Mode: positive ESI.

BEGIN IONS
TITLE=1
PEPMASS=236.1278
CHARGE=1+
190.086 999 C11H12NO2+ loss of C2H6O
148.112 815 C10H14N+ loss of C3H4O3
105.034 559 C7H5O+
176.107 293 C11H14NO+ loss of C2H4O2
162.092 240 C10H12NO+ loss of C3H6O2
236.128 228 precursor
190.122 189 C12H16NO+ loss of CH2O2
218.118 106 C13H16NO2+ loss of H2O
82.065 76 C5H8N+
107.086 74 C8H11+
110.060 72 C6H8NO+
67.055 68 C5H7+
95.049 60 C6H7O+
191.090 56
86.097 55 C5H12N+
69.070 55 C5H9+
119.086 55 C9H11+
131.086 55 C10H11+
93.070 55 C7H9+
148.076 54 C9H10NO+ loss of C4H8O2
152.071 53 C8H10NO2+ loss of C5H8O
180.066 32
END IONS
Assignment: C13H18NO3+; most likely C13H17NO3 as [M+H]+. No structure assigned. (p = 0.92). It comes off at 239 s.

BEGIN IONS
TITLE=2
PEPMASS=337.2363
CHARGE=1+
337.236 999 precursor
301.216 958 C20H29O2+ loss of 2 H2O
283.206 485 C20H27O+ loss of 3 H2O
133.101 414 C10H13+
109.065 392 C7H9O+
123.117 370 C9H15+
201.164 369
81.070 364 C6H9+
121.101 352 C9H13+
95.086 344 C7H11+
139.112 338
319.227 323 C20H31O3+ loss of H2O
107.086 290 C8H11+
135.117 274 C10H15+
109.101 262 C8H13+
95.049 251 C6H7O+
111.080 241 C7H11O+
239.180 228 C18H23+ loss of C2H10O4
159.117 227 C12H15+
322.131 211
145.101 207 C11H13+
153.091 201
137.096 201 C9H13O+
93.070 190 C7H9+
85.065 185
119.086 184 C9H11+
135.080 174 C9H11O+
147.117 173 C11H15+
END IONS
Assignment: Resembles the [M+H-H2O]+ spectrum of FA 18:2;O3 (m/z 311.2217); the precursor differs by +C2H2. Ion formula C20H33O4+. Treat the relationship as a lead only. It comes off at 238 s.

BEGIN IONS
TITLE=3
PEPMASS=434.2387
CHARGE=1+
127.039 999 C6H7O3+
135.117 963 C10H15+
85.029 788 C4H5O2+
195.138 638 C12H19O2+
205.071 609 C8H13O6+
109.028 498 C6H5O2+
187.060 409 C8H11O5+
69.034 225 C4H5O+
81.034 209 C5H5O+
118.086 208
177.127 175 C12H17O+
97.028 175 C5H5O2+
145.049 166 C6H9O4+
125.060 157 C7H9O2+
139.075 142 C8H11O2+
93.070 141 C7H9+
79.054 128 C6H7+
169.050 124 C8H9O4+
149.132 117 C11H17+
133.101 115 C10H13+
99.044 102 C5H7O2+
83.049 82 C5H7O+
61.029 72 C2H5O2+
81.070 69 C6H9+
107.049 66 C7H7O+
95.085 63 C7H11+
103.039 60 C4H7O3+
69.070 37
END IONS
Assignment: Ion formula C20H36NO9+; adduct and structure open. (p = 1.00). It comes off at 238 s.

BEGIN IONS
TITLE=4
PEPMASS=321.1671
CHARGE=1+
321.167 999 precursor
95.049 214 C6H7O+
81.070 195 C6H9+
95.086 160 C7H11+
109.065 153 C7H9O+
109.101 114 C8H13+
123.117 112 C9H15+
107.086 105 C8H11+
121.101 104 C9H13+
93.070 92 C7H9+
69.070 88 C5H9+
114.066 83
135.116 59 C10H15+
137.096 47 C9H13O+
121.065 46 C8H9O+
105.070 44 C8H9+
147.117 44 C11H15+
133.101 43 C10H13+
111.081 41 C7H11O+
303.232 41
105.034 39 C7H5O+
127.075 38 C7H11O2+
139.112 37 C9H15O+
85.065 37 C5H9O+
256.169 36
123.080 34 C8H11O+
119.086 33 C9H11+
125.096 33 C8H13O+
END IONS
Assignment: C16H26NaO5+; most likely C16H26O5 as [M+Na]+. No structure assigned. (p = 0.91). It comes off at 239 s.

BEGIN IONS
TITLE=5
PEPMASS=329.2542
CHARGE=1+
329.254 999 precursor
158.093 374 C6H12N3O2+
175.119 221 C6H15N4O2+
70.065 156 C4H8N+
270.206 154 C15H28NO3+ loss of CH5N3
312.228 140 C16H30N3O3+ loss of NH3
116.071 137 C5H10NO2+
115.087 113 C5H11N2O+
112.087 98 C5H10N3+
269.222 38 C15H29N2O2+ loss of CH4N2O
60.056 37
113.071 35 C5H9N2O+
95.085 34 C7H11+
130.097 29 C5H12N3O+
81.070 28 C6H9+
114.103 28 C5H12N3+
71.086 25 C5H11+
258.161 24
172.170 21 C10H22NO+
311.243 21 C16H31N4O2+ loss of H2O
275.199 18
72.081 17 C4H10N+
155.143 17 C10H19O+
175.144 17
313.230 17
85.101 16 C6H13+
107.085 16
157.108 16 C6H13N4O+
END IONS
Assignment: Level 2: C10:0 N-Acyl Arginine | C16H32N4O3 | [M+H]+ | CCCCCCCCCC(=O)NC(CCCN=C(N)N)C(=O)O. It comes off at 251 s.

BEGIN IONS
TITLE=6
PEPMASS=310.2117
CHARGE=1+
110.071 999 C5H8N3+
156.077 843 C6H10N3O2+
310.212 228 precursor
156.012 73
264.207 72 C15H26N3O+ loss of CH2O2
108.044 44 C6H6NO+
95.060 36 C5H7N2+
END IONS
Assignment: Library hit: C10:0 N-Acyl Histidine; C16H27N3O3; [M+H]+; c1[nH]cnc1CC(NC(=O)CCCCCCCCC)C(=O)O. Alternative with the same formula: His-C10:0 (CCCCCCCCCC(=O)NC(Cc1ncc[nH]1)C(=O)O). It comes off at 240 s.

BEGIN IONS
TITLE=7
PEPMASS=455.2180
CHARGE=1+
177.055 999 C10H9O3+
279.170 270 C15H23N2O3+
145.028 226 C9H5O2+
178.058 47
END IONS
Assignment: C25H31N2O6+; most likely C25H30N2O6 as [M+H]+. No structure assigned. Likely class: Cinnamic acids and derivatives. (p = 1.00). It comes off at 235 s.
Candidates for C25H30N2O6 [M+H]+, with the chance of each: 0.21 COc1cc(C=CC(=O)NCCCCCNC(=O)C=Cc2ccc(O)c(OC)c2)ccc1O (in silico); 0.79 something else

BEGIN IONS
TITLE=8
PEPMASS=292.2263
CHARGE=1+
292.227 999 precursor
274.216 197 C18H28NO+ loss of H2O
246.222 19 C17H28N+ loss of CH2O2
275.225 17
95.086 14 C7H11+
81.070 14 C6H9+
119.086 11 C9H11+
107.085 10 C8H11+
93.070 9 C7H9+
109.101 9 C8H13+
131.086 8 C10H11+
120.081 8 C8H10N+
67.055 7
133.101 7
105.070 7
135.117 7
121.101 7
69.070 7
123.117 6
END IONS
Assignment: Ion formula C18H30NO2+; adduct and structure open. (p = 0.99). It comes off at 236 s.

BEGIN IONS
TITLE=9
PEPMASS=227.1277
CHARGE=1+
163.112 999 C11H15O+ loss of CH2O2 + H2O
227.129 818 precursor
135.117 681 C10H15+ loss of C2H4O4
95.086 364 C7H11+
145.101 312 C11H13+ loss of CH6O4
107.086 247 C8H11+
93.070 211 C7H9+
181.122 176 C11H17O2+ loss of CH2O2
180.138 162
121.101 143 C9H13+
81.070 115 C6H9+
79.054 109 C6H7+
83.086 99 C6H11+
107.049 96 C7H7O+
119.086 93 C9H11+
144.081 88
67.055 67 C5H7+
109.102 56 C8H13+
99.044 55
121.065 52 C8H9O+
125.060 50 C7H9O2+
69.070 48 C5H9+
164.116 44
55.055 40 C4H7+
117.070 38 C9H9+
209.118 36 C12H17O3+ loss of H2O
END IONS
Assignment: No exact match. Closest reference: Dodecanedioic acid, O=C(O)CCCCCCCCCCC(=O)O ([M+H]+ 231.1591), shifted by -4.0313 (-H4). That gives C12H18O4 ([M+H]+). The formula is firmer than the structure. It comes off at 231 s.

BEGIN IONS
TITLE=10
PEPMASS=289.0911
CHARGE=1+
127.039 999 C6H7O3+
109.028 426 C6H5O2+
103.039 229 C4H7O3+
81.034 226 C5H5O+
169.050 189 C8H9O4+
85.028 66 C4H5O2+
99.044 52 C5H7O2+
128.042 33
97.029 31
END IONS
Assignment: Ion formula C12H17O8+; adduct and structure open. (p = 1.00). It comes off at 251 s.

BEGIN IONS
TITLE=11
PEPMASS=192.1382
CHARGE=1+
105.070 999 C8H9+ loss of C4H9NO
122.096 633 C8H12N+ loss of C4H6O
192.138 157 precursor
133.101 51 C10H13+ loss of C2H5NO
71.049 50 C4H7O+
128.019 46
146.060 38
133.065 35
106.073 34
123.100 31
END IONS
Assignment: C12H18NO+; most likely C12H17NO as [M+H]+. No structure assigned. (p = 0.97). It comes off at 238 s.
Candidates for C12H17NO [M+H]+, with the chance of each: 0.10 N-Phenethylisobutyramide, CC(C)C(=O)NCCc1ccccc1; 0.03 C4 0 N-Acyl 2-phenylethylamine, CCCC(=O)NCCc1ccccc1; 0.87 something else

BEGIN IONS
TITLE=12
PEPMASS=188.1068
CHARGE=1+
173.084 999 C11H11NO+•
188.107 570 precursor
145.089 203 C10H11N+•
174.087 56
END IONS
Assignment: Ion formula C12H14NO+; adduct and structure open. (p = 0.99). It comes off at 235 s.
